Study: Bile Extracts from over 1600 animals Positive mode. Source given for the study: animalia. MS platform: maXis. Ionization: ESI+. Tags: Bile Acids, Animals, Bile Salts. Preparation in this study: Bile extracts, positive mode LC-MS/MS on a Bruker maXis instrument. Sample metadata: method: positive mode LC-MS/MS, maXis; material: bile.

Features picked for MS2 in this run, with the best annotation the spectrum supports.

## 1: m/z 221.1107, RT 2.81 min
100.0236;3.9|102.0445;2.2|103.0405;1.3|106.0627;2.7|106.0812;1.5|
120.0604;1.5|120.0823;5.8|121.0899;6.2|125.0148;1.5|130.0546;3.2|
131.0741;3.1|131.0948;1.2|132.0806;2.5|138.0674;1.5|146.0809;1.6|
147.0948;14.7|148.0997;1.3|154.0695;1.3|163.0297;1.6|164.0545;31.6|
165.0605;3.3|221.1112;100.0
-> Xylazine, Cc1cccc(C)c1NC1=NCCCS1; C12H16N2S, [M+H]+. No standard was run. Likely class: Benzene and substituted derivatives.
Assigned peaks: 120.0823 C8H10N+ (*Nc1c(C)cccc1C); 132.0806 C9H10N+ (loss of C3H7NS); 154.0695 C8H12NS+ (loss of C4H5N); 164.0545 C9H10NS+ (loss of C3H7N); 221.1112 C12H17N2S+ precursor
Structure candidates for C12H16N2S [M+H]+, most likely first: Xylazine, Cc1cccc(C)c1NC1=NCCCS1: 91%; not listed: 9%

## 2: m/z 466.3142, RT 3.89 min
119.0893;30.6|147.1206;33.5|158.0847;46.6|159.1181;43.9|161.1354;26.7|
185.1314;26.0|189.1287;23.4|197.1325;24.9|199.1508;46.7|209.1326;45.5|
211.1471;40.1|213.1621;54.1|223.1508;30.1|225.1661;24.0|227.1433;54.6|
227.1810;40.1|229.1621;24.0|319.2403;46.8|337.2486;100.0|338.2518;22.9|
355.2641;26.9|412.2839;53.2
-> Neutral formula C26H43NO6 ([M+H]+); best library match glycocholic acid, SMILES CC(CCC(=O)NCC(=O)O)C1CCC2C3C(O)CC4CC(O)CCC4(C)C3CC(O)C12C. Belongs to Lipids and lipid-like molecules / Steroids and steroid derivatives.
Assigned peaks: 159.1181 C12H15+; 185.1314 C14H17+; 197.1325 C15H17+; 209.1326 C16H17+; 211.1471 C16H19+; 223.1508 C17H19+; 225.1661 C17H21+; 227.1433 C16H19O+; 227.1810 C17H23+; 319.2403 C24H31+; 412.2839 C26H38NO3+ (loss of 3 H2O)

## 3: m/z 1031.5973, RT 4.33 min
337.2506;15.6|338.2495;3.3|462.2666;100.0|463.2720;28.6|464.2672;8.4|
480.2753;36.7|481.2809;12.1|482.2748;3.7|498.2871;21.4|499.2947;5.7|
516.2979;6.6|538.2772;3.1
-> Composition C52H91N2O14S2+; not identified further. Likely class: Steroids and steroid derivatives.
Structure candidates for C26H45NO7S [2M+H]+, most likely first: Taurocholic acid, CC(CCC(=O)NCCS(=O)(=O)O)C1CCC2C3C(O)CC4CC(O)CCC4(C)C3CC(O)C12C: 30%; CC1CC(O)CC2CC(O)C3C(CC(O)C4(C)C(C(C)CCC(=O)NCCS(=O)(=O)O)CCC34)C12: 3%; not listed: 67%

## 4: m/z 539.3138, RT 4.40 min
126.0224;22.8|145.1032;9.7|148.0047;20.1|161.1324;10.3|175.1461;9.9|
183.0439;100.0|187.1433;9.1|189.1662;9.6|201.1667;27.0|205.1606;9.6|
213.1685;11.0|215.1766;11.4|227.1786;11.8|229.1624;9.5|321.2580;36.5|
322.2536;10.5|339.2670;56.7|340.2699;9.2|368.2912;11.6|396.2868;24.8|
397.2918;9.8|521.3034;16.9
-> Level 4: C28H47N2O6S+.
Assigned peaks: 126.0224 C2H8NO3S+; 145.1032 C11H13+; 161.1324 C12H17+; 175.1461 C8H19N2O2+; 187.1433 C9H19N2O2+; 201.1667 C12H25S+; 205.1606 C14H21O+; 213.1685 C13H25S+; 215.1766 C11H23N2O2+; 227.1786 C17H23+; 229.1624 C13H25OS+; 322.2536 C23H32N+; 521.3034 C28H45N2O5S+ (loss of H2O)

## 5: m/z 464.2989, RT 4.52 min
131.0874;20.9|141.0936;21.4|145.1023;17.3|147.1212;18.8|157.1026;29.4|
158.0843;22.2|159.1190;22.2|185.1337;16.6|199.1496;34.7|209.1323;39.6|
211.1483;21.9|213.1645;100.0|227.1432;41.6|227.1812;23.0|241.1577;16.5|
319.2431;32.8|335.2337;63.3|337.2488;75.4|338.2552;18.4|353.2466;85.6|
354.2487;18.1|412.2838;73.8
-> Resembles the [M+H-2H2O]+ spectrum of glycocholic acid (CC(CCC(=O)NCC(=O)O)C1CCC2C3C(O)CC4CC(O)CCC4(C)C3CC(O)C12C, m/z 430.2952); the precursor differs by +H2O2. Ion formula C26H42NO6+. Reads as two hydroxyls across a double bond. The link is tentative.
Assigned peaks: 131.0874 C10H11+; 145.1023 C11H13+; 157.1026 C12H13+; 185.1337 C14H17+; 199.1496 C15H19+; 209.1323 C16H17+; 211.1483 C16H19+; 213.1645 C16H21+; 227.1432 C16H19O+; 227.1812 C17H23+; 241.1577 C17H21O+; 319.2431 C24H31+; 338.2552 C16H36NO6+; 353.2466 C24H33O2+

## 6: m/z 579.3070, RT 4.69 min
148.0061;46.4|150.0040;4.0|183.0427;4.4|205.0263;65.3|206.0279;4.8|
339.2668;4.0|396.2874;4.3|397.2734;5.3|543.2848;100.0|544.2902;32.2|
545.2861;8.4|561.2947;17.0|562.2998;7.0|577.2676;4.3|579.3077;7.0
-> Level 2: C28H48N2O7S | [M+Na]+ | CC(CCC(=O)NCC(=O)NCCS(=O)(=O)O)C1CCC2C3CCC4CC(O)CCC4(C)C3CC(O)C12C.
Assigned peaks: 148.0061 C4H6NO3S+; 150.0040 C3H4NO6+; 561.2947 C28H46N2NaO6S+ (loss of H2O); 579.3077 C28H48N2NaO7S+ precursor

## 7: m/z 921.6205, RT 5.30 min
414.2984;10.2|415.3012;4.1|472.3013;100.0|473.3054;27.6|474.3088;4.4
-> Composition C52H86N2NaO10+; not identified further.

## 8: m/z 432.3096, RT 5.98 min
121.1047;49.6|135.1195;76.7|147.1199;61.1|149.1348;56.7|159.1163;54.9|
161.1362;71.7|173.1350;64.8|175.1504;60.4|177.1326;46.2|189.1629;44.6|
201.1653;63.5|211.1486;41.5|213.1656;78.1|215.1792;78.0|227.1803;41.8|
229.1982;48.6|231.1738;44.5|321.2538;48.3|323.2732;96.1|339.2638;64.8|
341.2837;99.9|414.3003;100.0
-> Composition C26H42NO4+; not identified further.
Assigned peaks: 159.1163 C12H15+; 175.1504 C13H19+; 189.1629 C14H21+; 201.1653 C15H21+; 211.1486 C16H19+; 213.1656 C16H21+; 215.1792 C16H23+; 227.1803 C17H23+; 231.1738 C16H23O+; 323.2732 C24H35+; 341.2837 C24H37O+ (loss of C2H5NO3); 414.3003 C26H40NO3+ (loss of H2O)

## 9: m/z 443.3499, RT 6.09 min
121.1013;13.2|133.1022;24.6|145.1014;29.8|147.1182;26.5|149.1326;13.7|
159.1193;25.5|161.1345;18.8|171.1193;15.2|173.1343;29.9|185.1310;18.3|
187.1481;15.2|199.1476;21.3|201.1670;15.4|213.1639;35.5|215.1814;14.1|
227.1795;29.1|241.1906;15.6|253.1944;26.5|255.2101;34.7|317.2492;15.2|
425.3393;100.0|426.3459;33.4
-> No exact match. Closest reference: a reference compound, COC(=O)C(CO)CCCC(C)C1CCC2C3C(O)CC4CC(O)CCC4(C)C3CC(O)C12C ([M+H-2H2O]+ 445.3312), shifted by -1.9793 (+CH2 -O). Ion formula C29H47O3+. The scaffold is a hypothesis.
Assigned peaks: 121.1013 C9H13+; 133.1022 C10H13+; 145.1014 C11H13+; 147.1182 C11H15+; 161.1345 C12H17+; 173.1343 C13H17+; 187.1481 C14H19+; 199.1476 C15H19+; 213.1639 C16H21+; 215.1814 C16H23+; 227.1795 C17H23+; 253.1944 C19H25+; 255.2101 C19H27+; 317.2492 C21H33O2+; 425.3393 C29H45O2+ (loss of H2O)

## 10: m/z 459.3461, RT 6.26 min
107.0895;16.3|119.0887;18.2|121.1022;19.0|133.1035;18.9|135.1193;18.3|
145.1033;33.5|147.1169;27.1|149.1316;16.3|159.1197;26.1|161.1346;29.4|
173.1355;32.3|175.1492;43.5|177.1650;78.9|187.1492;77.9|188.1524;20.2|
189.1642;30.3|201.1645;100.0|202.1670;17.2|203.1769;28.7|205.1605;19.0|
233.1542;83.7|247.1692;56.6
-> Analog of ilexgeninA (CC1CCC2(C(=O)O)CCC3(C)C(=CCC4C5(C)CCC(O)C(C)(C(=O)O)C5CCC43C)C2C1(C)O); mass difference -43.9898, -CO2. Ion C29H47O4+, neutral C29H46O4. Treat the relationship as a lead only.
Assigned peaks: 121.1022 C9H13+; 147.1169 C11H15+; 149.1316 C11H17+; 161.1346 C12H17+; 175.1492 C13H19+; 177.1650 C13H21+; 187.1492 C14H19+; 189.1642 C14H21+; 201.1645 C15H21+; 247.1692 C16H23O2+

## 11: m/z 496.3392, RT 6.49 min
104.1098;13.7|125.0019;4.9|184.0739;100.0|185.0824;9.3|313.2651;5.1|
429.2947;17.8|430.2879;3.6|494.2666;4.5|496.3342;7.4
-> Composition C24H51NO7P+; not identified further. Likely class: Glycerophospholipids.
Assigned peaks: 184.0739 C5H15NO4P+; 185.0824 C9H13O4+

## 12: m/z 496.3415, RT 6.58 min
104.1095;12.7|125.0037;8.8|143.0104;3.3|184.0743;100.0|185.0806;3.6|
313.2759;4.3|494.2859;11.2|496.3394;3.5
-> Composition C24H51NO7P+; not identified further. Likely class: Glycerophospholipids.
Assigned peaks: 184.0743 C5H15NO4P+; 313.2759 C19H37O3+; 496.3394 C24H51NO7P+ precursor

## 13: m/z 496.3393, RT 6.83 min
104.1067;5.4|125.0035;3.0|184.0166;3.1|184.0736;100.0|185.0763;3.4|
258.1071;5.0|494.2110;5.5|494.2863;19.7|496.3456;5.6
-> Level 3: LPC 16:0 | C24H50NO7P | [M+H]+.
Assigned peaks: 104.1067 C5H14NO+; 184.0736 C5H15NO4P+; 496.3456 C24H51NO7P+ precursor

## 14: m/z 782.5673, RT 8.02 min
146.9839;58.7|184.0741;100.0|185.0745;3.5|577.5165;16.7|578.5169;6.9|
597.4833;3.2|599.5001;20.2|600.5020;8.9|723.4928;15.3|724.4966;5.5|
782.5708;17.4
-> Composition C42H82NNaO8P+; not identified further. Likely class: Glycerophospholipids.
Assigned peaks: 146.9839 C4H4O4P+; 723.4928 C39H73NaO8P+ (loss of C3H9N); 782.5708 C42H82NNaO8P+ precursor

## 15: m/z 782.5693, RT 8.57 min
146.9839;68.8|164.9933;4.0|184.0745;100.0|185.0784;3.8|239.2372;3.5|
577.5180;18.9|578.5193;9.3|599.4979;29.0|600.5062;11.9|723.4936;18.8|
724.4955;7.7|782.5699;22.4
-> Composition C42H82NNaO8P+; not identified further. Likely class: Glycerophospholipids.
Assigned peaks: 164.9933 C2H7NaO5P+; 723.4936 C39H73NaO8P+ (loss of C3H9N); 782.5699 C42H82NNaO8P+ precursor

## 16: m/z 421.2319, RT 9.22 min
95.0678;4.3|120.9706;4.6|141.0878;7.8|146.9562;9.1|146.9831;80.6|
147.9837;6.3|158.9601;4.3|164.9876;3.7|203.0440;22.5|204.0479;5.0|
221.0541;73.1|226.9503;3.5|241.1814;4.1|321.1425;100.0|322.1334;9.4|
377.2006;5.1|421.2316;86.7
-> Likely formula C18H39O7P ([M+Na]+, ion C18H39NaO7P+). Likely class: Organic phosphoric acids and derivatives.
Assigned peaks: 141.0878 C6H14NaO2+; 146.9831 C2H5NaO4P+; 203.0440 C6H13NaO4P+; 241.1814 C14H25O3+; 321.1425 C12H27NaO6P+; 421.2316 C18H39NaO7P+ precursor
Structure candidates for C18H39O7P [M+Na]+, most likely first: Tri(butoxyethyl)phosphate, CCCCOCCOP(=O)(OCCOCCCC)OCCOCCCC: 17%; not listed: 83%

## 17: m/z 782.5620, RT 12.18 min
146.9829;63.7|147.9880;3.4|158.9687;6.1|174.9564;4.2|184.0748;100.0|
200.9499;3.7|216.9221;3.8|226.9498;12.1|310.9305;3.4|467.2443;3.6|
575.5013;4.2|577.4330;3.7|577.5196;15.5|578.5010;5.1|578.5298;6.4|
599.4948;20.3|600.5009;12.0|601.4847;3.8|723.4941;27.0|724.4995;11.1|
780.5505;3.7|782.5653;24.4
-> Composition C42H82NNaO8P+; not identified further. Likely class: Glycerophospholipids.
Assigned peaks: 146.9829 C2H5NaO4P+; 600.5009 C36H67NNaO4+; 723.4941 C39H73NaO8P+ (loss of C3H9N); 782.5653 C42H82NNaO8P+ precursor
